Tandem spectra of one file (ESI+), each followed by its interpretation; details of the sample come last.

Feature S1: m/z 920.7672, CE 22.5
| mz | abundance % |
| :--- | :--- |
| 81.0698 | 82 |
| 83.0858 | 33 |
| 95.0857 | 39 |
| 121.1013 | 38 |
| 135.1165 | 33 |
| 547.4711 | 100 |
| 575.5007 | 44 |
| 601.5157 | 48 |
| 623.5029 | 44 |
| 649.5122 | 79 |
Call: Ion formula C59H102NO6+; adduct and structure open. Class: Glycerolipids. tR 13.5 min.

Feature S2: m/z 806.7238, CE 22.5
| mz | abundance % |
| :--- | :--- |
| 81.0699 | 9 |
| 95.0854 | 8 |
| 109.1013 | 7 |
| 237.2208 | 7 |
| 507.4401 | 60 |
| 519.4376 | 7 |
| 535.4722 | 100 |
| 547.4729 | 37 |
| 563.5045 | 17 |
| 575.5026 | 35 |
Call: triacylglycerol; TG 47:2; C50H92O6; [M+NH4]+. tR 13.5 min.

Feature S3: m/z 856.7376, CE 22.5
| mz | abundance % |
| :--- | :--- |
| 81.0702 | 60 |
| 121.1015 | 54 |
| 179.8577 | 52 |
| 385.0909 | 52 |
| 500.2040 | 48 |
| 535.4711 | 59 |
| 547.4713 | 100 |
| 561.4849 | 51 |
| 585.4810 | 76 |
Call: Ion C54H98NO6+, likely [M+NH4]+ of C54H94O6; structure open. Class: Glycerolipids. tR 13.5 min.

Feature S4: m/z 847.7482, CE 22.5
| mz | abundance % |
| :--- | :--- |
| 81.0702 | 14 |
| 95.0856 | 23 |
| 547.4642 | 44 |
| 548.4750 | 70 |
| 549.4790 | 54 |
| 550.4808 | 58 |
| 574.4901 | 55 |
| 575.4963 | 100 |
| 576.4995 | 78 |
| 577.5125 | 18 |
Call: Ion formula C52H99N2O6+; adduct and structure open. Another ion of the same compound would help confirm this. tR 13.5 min.

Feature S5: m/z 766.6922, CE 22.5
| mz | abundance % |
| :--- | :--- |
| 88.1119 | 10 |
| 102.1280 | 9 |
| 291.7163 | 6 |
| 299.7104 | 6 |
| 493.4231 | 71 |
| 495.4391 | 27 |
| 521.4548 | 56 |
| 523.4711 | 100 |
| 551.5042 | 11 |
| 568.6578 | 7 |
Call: Lipid: TG 44:1 (C47H88O6, [M+NH4]+). Sum composition; the individual chains are not resolved. tR 13.5 min.

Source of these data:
Source: Homo sapiens
Mass spectrometer: Thermo Q Exactive Orbitrap
Time: 24 h
Strain: HepG2
Material: HepG2 cells
Method: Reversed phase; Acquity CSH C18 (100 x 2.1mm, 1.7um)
Treatment: untreated control
Run details: variable: Control
Study: Monophasic lipidomics extraction in cancer cell line
Repository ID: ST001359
